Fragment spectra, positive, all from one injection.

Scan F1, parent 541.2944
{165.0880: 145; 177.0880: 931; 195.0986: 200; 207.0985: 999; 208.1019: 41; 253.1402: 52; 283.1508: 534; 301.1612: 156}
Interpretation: Not annotated. RT = 4.2 min

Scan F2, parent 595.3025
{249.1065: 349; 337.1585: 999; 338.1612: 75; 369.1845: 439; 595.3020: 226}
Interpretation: Unassigned. RT = 4.2 min

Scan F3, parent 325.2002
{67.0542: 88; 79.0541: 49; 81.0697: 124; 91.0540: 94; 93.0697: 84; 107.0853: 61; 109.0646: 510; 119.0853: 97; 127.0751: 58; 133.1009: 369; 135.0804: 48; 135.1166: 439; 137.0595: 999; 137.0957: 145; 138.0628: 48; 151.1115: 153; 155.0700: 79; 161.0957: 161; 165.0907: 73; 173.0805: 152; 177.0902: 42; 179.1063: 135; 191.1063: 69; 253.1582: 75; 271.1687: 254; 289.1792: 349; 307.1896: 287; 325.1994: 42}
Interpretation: Fragments: 137.0595 C8H9O2+, 109.0646 C7H9O+. Ion C18H29O5+, likely [M+H]+ of C18H28O5; structure open. RT = 4.4 min

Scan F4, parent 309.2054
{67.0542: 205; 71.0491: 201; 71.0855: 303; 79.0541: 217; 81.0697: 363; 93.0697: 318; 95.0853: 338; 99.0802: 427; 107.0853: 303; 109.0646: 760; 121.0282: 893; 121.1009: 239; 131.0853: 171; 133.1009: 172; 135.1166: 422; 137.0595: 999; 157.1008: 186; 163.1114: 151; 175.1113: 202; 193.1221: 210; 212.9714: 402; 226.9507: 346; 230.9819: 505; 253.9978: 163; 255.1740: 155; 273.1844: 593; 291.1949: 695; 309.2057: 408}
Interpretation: Fragment formulas: 137.0595 C8H9O2+, 121.0282 C7H5O2+, 109.0646 C7H9O+. The ion is C18H29O4+. RT = 4.6 min

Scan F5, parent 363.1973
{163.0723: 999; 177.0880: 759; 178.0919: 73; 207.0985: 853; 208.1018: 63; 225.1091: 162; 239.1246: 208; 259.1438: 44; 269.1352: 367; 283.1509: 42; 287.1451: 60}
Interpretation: Peaks explained: 287.1451 C10H19N6O4+, 283.1509 C11H19N6O3+, 269.1352 C10H17N6O3+, 177.0880 C7H9N6+, 163.0723 C6H7N6+. Ion C13H27N6O6+, likely [M+H]+ of C13H26N6O6; structure open. Likely class: Organonitrogen compounds. RT = 4.4 min.
Chance of each structure for C13H26N6O6 [M+H]+: 0.46 COCN(CO)c1nc(N(CO)COC)nc(N(COC)COC)n1; 0.23 COCN(COC)c1nc(N(CO)CO)nc(N(COC)COC)n1; 0.31 something else

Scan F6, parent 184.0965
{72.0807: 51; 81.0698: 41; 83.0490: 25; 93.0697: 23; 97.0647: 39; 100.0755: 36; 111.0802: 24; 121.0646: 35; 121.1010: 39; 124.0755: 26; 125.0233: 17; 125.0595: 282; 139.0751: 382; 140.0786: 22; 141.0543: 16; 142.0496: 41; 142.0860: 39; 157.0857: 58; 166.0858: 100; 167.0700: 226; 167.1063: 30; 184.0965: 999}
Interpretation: Ion C9H14NO3+, likely [M+H]+ of C9H13NO3; structure open. RT = 4.2 min.
Chance of each structure for C9H13NO3 [M+H]+: 0.15 3-Aipta, CC(=O)C1=C(O)C(C(C)C)NC1=O; 0.85 something else

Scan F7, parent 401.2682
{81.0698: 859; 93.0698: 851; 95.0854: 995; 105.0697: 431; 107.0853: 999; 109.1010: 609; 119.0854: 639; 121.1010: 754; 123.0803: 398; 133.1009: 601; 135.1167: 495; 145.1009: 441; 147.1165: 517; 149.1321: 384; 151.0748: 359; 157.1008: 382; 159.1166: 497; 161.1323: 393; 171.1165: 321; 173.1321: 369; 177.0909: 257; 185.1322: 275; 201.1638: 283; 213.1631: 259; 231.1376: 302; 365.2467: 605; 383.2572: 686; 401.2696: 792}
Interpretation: Assigned ions: 107.0853 C8H11+, 95.0854 C7H11+, 93.0698 C7H9+, 81.0698 C6H9+. The ion is C25H37O4+. RT = 4.1 min

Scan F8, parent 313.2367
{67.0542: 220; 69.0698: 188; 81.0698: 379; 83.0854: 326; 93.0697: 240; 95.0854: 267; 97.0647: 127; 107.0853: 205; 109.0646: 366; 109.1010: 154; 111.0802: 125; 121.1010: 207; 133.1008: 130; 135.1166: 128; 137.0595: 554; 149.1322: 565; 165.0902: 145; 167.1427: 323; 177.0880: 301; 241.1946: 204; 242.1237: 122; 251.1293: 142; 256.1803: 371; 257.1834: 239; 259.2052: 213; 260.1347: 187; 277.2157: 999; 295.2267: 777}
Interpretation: The ion is C18H33O4+. RT = 4.6 min

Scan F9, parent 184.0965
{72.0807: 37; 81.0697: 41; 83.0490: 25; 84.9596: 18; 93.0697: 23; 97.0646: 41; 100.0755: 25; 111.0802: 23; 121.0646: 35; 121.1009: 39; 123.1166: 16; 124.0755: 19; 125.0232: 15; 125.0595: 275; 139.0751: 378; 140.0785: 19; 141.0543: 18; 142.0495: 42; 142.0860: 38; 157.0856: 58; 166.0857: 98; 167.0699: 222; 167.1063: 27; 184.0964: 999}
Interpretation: Fragments: 167.0699 C9H11O3+, 139.0751 C8H11O2+, 125.0595 C7H9O2+. Ion C9H14NO3+, likely [M+H]+ of C9H13NO3; structure open. RT = 4.4 min.
Chance of each structure for C9H13NO3 [M+H]+: 0.15 3-Aipta, CC(=O)C1=C(O)C(C(C)C)NC1=O; 0.85 something else

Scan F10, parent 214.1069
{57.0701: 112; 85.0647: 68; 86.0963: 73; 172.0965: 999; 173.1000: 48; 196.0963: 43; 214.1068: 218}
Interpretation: Assigned ions: 172.0965 C8H14NO3+, 86.0963 C5H12N+, 85.0647 C5H9O+, 57.0701 C4H9+. The ion is C10H16NO4+. RT = 4.2 min

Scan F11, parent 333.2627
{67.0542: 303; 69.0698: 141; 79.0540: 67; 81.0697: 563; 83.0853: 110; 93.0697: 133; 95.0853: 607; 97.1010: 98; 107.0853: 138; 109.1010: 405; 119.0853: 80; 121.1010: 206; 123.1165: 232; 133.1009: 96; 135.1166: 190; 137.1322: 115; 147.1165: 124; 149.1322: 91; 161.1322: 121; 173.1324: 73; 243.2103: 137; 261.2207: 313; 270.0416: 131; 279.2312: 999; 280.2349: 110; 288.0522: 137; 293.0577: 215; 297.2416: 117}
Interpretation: Ion C18H37O5+, likely [M+H]+ of C18H36O5; structure open. Likely class: Fatty Acyls. RT = 4.6 min

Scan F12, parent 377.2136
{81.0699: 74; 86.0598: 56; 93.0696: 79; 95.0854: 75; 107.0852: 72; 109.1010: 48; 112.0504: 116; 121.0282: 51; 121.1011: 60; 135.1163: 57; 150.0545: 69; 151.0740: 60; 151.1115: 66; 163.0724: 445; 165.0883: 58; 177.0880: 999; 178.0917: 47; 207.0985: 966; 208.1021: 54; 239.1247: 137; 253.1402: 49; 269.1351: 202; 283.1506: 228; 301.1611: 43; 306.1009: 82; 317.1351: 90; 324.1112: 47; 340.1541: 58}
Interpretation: Peaks explained: 207.0985 C8H11N6O+, 177.0880 C7H9N6+, 163.0724 C6H7N6+. C14H28N6O6, [M+H]+: COCN(CO)c1nc(N(COC)COC)nc(N(COC)COC)n1 or an isomer (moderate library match). RT = 4.2 min

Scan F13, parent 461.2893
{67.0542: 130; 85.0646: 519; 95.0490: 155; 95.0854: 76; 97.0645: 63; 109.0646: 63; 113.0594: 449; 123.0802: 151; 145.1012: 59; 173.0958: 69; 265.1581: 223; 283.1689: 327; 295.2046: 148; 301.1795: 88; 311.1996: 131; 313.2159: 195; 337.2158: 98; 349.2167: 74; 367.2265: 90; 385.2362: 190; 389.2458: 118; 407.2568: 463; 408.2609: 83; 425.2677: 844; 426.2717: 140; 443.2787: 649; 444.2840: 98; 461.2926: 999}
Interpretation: Unassigned. RT = 4.3 min

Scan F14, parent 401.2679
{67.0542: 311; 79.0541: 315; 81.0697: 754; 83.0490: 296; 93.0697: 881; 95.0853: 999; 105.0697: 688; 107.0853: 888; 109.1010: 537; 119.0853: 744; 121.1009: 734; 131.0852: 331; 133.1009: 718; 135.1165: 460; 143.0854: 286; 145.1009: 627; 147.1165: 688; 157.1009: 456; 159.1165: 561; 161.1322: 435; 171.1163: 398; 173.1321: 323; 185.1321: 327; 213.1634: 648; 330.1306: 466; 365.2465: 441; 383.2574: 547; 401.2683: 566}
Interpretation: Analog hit: terpestacin | CC1=CCC2(C)C(=O)C(=O)C(=C(C)CO)C2CCC(C)C(O)CCC(C)=CCC1 | [M+H]+ | delta -2.0157 | -H2. That gives C25H36O4 ([M+H]+). Suggests two fewer hydrogens (one more ring or double bond). The link is tentative. RT = 4.3 min

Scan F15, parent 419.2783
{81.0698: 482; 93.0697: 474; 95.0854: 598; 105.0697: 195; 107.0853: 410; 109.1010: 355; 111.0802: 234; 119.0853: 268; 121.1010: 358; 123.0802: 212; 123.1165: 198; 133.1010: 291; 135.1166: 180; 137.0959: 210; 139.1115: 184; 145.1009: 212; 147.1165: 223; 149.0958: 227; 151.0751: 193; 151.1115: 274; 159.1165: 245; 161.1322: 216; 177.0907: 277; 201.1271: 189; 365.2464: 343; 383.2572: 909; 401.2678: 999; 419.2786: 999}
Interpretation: Assigned ions: 401.2678 C25H37O4+, 383.2572 C25H35O3+. Ion C25H39O5+, likely [M+H]+ of C25H38O5; structure open. RT = 4.3 min

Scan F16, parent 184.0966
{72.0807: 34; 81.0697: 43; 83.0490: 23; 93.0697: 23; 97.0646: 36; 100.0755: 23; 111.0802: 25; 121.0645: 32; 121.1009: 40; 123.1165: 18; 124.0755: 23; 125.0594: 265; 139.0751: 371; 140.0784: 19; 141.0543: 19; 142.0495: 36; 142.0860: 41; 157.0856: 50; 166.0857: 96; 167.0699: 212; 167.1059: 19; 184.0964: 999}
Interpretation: Fragments: 167.0699 C9H11O3+, 139.0751 C8H11O2+, 125.0594 C7H9O2+. The ion is C9H14NO3+. RT = 4.6 min

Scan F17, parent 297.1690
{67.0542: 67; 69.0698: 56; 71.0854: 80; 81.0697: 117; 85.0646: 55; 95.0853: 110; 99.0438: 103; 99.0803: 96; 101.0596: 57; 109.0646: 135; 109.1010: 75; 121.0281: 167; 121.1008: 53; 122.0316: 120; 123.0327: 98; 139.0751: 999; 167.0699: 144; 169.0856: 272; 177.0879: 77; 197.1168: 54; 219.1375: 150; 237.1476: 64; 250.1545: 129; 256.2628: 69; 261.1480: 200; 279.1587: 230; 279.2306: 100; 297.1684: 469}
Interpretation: Fragment formulas: 279.1587 C16H23O4+, 169.0856 C9H13O3+, 139.0751 C8H11O2+. Ion C16H25O5+, likely [M+H]+ of C16H24O5; structure open. RT = 4.3 min

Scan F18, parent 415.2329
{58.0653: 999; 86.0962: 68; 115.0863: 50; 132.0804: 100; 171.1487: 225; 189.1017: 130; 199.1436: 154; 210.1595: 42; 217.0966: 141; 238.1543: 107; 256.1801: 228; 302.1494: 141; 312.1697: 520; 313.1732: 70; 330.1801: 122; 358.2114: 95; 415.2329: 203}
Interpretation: Assigned ions: 312.1697 C18H22N3O2+, 256.1801 C16H22N3+, 58.0653 C3H8N+. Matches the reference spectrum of Tentoxin. Formula C22H30N4O4, ion [M+H]+, structure CC(C)CC1NC(=O)C(C)N(C)C(=O)CNC(=O)C(=Cc2ccccc2)N(C)C1=O. Isomers are not excluded. Class: Organic acids and derivatives > Carboxylic acids and derivatives. RT = 4.6 min

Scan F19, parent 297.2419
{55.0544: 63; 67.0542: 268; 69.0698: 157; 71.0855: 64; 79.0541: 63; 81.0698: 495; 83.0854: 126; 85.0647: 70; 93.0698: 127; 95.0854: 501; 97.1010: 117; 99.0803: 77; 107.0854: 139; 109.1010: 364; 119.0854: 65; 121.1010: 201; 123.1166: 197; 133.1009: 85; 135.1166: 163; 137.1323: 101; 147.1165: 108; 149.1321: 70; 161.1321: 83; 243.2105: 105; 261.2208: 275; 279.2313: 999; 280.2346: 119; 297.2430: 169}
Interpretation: Fragment formulas: 279.2313 C18H31O2+, 95.0854 C7H11+, 81.0698 C6H9+. The ion is C18H33O3+. RT = 4.6 min

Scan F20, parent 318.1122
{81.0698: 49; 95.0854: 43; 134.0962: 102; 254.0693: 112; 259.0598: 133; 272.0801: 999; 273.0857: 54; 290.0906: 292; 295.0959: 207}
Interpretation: Unknown. RT = 4.5 min

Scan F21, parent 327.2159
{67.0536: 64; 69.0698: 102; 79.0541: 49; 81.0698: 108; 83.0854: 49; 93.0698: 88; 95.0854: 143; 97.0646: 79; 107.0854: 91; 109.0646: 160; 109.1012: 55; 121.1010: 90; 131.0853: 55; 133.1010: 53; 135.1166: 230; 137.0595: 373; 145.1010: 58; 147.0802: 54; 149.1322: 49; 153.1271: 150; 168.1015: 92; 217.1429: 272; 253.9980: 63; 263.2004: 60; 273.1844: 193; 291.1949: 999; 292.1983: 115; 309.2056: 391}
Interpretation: Fragment formulas: 309.2056 C18H29O4+, 291.1949 C18H27O3+, 273.1844 C18H25O2+, 217.1429 C11H21O4+, 137.0595 C8H9O2+, 135.1166 C10H15+. The ion is C18H31O5+. RT = 4.6 min

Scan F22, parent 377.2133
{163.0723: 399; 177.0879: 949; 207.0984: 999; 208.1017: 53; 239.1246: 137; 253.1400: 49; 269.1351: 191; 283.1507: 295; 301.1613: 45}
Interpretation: Peaks explained: 207.0984 C8H11N6O+, 177.0879 C7H9N6+, 163.0723 C6H7N6+. C14H28N6O6, [M+H]+, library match (level 2). SMILES O(C)CN(COC)c1nc(N(CO)COC)nc(N(COC)COC)n1. RT = 4.4 min

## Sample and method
Organism or sample type: Alternaria
Mass spectrometer: Q Exactive
Study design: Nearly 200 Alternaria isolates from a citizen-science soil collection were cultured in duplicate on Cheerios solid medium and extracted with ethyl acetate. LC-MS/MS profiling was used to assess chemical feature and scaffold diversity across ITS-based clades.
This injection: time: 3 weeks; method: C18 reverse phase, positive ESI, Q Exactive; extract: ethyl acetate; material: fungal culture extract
Project: Chemical and Genetic Fungal Diversity
MassIVE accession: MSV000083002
